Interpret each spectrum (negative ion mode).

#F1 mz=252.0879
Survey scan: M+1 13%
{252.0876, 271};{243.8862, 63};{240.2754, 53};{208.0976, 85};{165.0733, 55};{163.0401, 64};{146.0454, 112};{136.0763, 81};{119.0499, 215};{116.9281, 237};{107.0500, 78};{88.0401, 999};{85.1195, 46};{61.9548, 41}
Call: [M-H]- of C12H15NO5. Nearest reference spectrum N-Lactoyl-tyrosine (N-Lac-Tyr), CC(O)C(O)=NC(Cc1ccc(O)cc1)C(=O)O; the fit is partial, so an isomer is as likely. (Carboxylic acids and derivatives). Observed at 6.3 min. CE 35.

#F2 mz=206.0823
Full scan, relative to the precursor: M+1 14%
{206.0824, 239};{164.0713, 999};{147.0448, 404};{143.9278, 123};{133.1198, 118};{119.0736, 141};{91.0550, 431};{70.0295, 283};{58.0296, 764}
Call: Losses: C2H2O (ketene) to 164.0713. [M-H]- of N-acetylphenylalanine (C11H13NO3); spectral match. CC(=O)NC(Cc1ccccc1)C(=O)O. Compound class: Carboxylic acids and derivatives. Observed at 7.7 min. CE 35.

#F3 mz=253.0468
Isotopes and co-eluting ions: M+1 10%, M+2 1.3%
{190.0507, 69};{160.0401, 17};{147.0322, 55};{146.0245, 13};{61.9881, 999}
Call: The ion is C10H9N2O6-. Observed at 5.7 min. CE 35.

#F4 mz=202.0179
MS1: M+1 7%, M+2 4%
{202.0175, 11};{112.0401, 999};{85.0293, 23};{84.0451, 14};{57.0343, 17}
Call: Likely formula C7H9NO4S ([M-H]-, ion C7H8NO4S-). Class: Carboxylic acids and derivatives. Observed at 5.9 min. CE 35.
Ranked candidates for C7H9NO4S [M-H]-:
CC(=O)C(=O)N1CSCC1C(=O)O (in silico): 18%
something else: 82%

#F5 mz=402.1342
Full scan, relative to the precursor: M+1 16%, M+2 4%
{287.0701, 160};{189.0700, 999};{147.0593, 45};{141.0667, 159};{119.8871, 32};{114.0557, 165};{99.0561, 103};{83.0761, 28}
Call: Likely formula C16H25N3O7S ([M-H]-, ion C16H24N3O7S-). Class: Carboxylic acids and derivatives. Observed at 6.7 min. CE 35.
Ranked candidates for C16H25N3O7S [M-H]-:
CSCCC(NC(C)=O)C(=O)NC(CC(=O)O)C(=O)N1CCCC1C(=O)O (in silico): 23%
something else: 77%

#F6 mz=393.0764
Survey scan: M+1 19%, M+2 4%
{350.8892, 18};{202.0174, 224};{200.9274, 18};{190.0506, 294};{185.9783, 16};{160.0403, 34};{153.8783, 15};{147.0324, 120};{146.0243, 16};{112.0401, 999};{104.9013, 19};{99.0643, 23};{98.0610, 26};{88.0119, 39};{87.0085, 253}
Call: Ion C17H17N2O7S-; neutral C17H18N2O7S, RDBE 10; structure open. Observed at 5.8 min. CE 35.

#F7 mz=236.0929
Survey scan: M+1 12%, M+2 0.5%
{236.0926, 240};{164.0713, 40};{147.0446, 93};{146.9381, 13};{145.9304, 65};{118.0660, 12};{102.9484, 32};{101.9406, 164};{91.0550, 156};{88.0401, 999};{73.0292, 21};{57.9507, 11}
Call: Peaks explained: 164.0713 C9H10NO2-, 147.0446 C9H7O2-, 91.0550 C7H7-, 88.0401 C3H6NO2-, 73.0292 C3H5O2-. Neutral formula C12H15NO4 ([M-H]-); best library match N-lactoyl-phenylalanine, SMILES CC(O)C(=O)NC(Cc1ccccc1)C(=O)O. Isomers are not excluded. (Organic acids and derivatives / Carboxylic acids and derivatives). Observed at 8.0 min. CE 35.

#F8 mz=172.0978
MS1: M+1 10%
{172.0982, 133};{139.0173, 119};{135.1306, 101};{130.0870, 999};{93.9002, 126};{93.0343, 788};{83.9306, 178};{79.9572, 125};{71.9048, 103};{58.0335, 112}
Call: Likely formula C8H15NO3 ([M-H]-, ion C8H14NO3-). Class: Carboxylic acids and derivatives. Observed at 7.5 min. CE 35.
Ranked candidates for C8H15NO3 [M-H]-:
N-acetyl-l-leucine, CC(=O)NC(CC(C)C)C(=O)O: 32%
N-Acetyl-allo-isoleucine, CCC(C)C(NC(C)=O)C(=O)O: 10%
N-acetyl-d-norleucine, CCCCC(NC(C)=O)C(=O)O: 7%
something else: 51%

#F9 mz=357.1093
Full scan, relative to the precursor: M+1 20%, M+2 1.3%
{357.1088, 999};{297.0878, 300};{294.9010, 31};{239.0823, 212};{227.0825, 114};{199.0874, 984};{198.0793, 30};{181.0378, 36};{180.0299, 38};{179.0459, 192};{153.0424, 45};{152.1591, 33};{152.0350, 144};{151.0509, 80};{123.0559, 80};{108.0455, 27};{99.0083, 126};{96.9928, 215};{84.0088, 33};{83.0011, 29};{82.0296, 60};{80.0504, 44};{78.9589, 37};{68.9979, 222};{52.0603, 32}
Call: Peaks explained: 297.0878 C16H13N2O4-, 239.0823 C14H11N2O2-, 199.0874 C12H11N2O-, 179.0459 C8H7N2O3-, 96.9928 C4HO3-, 68.9979 C3HO2-. Best ion formula, uncertain: C18H17N2O6-. Observed at 7.9 min. CE 35.

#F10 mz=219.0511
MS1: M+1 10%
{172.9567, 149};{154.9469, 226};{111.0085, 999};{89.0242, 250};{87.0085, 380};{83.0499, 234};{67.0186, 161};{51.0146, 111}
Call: Likely formula C8H12O7 ([M-H]-, ion C8H11O7-). Class: Carboxylic acids and derivatives. Observed at 5.6 min. CE 35.

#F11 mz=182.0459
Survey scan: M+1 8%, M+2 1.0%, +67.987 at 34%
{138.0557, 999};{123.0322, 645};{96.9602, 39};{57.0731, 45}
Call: Likely formula C8H9NO4 ([M-H]-, ion C8H8NO4-). Observed at 6.0 min. CE 35.
Ranked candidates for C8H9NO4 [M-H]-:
Dihydroxyphenylglycine, NC(C(=O)O)c1cc(O)cc(O)c1: 7%
5-Methoxy-3-hydroxyanthranilate, COc1cc(O)c(N)c(C(=O)O)c1: 4%
something else: 89%

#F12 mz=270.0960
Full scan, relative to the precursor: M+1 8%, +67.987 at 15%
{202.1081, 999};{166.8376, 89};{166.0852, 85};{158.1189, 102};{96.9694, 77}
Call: Likely formula C9H17NO4 ([M-H+HCOONa]-, ion C10H17NNaO6-). Class: Carboxylic acids and derivatives. This ion alone may not settle the call. Observed at 7.8 min. CE 35.

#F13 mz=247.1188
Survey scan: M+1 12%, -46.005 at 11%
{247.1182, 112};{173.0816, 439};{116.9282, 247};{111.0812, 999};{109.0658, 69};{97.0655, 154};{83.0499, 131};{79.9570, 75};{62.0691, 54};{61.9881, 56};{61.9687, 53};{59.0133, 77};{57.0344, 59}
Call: Assigned ions: 173.0816 C8H13O4-, 111.0812 C7H11O-, 97.0655 C6H9O-, 83.0499 C5H7O-. The ion is C11H19O6-. Observed at 7.6 min. CE 35.

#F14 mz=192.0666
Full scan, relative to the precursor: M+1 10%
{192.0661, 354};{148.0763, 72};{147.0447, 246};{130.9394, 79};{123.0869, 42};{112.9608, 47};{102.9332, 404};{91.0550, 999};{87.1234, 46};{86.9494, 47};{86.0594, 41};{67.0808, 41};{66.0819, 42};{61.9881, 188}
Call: Fragment formulas: 148.0763 C9H10NO-, 147.0447 C9H7O2-, 91.0550 C7H7-. The ion is C10H10NO3-. Class: Carboxylic acids and derivatives. Observed at 7.5 min. CE 35.

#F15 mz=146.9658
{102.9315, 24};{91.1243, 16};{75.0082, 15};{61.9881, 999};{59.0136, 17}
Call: No confident match or formula. Observed at 5.7 min. CE 35.

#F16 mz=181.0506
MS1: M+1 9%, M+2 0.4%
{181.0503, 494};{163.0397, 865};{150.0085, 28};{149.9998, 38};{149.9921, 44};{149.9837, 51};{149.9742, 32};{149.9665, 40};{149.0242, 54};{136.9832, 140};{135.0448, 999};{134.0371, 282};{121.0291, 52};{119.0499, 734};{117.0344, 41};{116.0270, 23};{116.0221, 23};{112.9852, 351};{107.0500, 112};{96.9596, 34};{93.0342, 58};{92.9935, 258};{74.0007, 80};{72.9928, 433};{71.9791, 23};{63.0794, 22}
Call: The ion is C9H9O4-. Class: Phenylpropanoic acids. Observed at 5.5 min. CE 35.

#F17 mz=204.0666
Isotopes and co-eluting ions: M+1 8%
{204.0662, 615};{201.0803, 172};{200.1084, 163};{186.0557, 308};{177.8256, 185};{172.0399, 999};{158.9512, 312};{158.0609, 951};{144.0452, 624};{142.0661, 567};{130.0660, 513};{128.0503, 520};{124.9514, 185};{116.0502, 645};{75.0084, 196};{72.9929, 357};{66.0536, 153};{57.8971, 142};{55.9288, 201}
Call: The ion is C11H10NO3-. Class: Indoles and derivatives. Observed at 7.6 min. CE 35.

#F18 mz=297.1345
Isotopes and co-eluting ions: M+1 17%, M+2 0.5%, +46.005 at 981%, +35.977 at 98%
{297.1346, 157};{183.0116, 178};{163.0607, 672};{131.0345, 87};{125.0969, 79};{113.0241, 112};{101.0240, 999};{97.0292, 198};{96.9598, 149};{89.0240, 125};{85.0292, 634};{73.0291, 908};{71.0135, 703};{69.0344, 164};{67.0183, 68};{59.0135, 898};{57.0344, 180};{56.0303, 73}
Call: Fragments: 163.0607 C6H11O5-, 101.0240 C4H5O3-, 85.0292 C4H5O2-, 73.0291 C3H5O2-, 71.0135 C3H3O2-, 59.0135 C2H3O2-. The ion is C15H21O6-. Observed at 8.1 min. CE 35.

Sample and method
Species: Homo sapiens
Acquired on: Thermo Fusion Tribrid Orbitrap
This injection: treatment: none (non-IBD control); clinical group: non-IBD control; material: colon biopsy; chromatography: Reversed phase; ACQUITY UPLC CSH C18 (100 x 1 mm, 1.7 um); sample source: Biopsy
Study: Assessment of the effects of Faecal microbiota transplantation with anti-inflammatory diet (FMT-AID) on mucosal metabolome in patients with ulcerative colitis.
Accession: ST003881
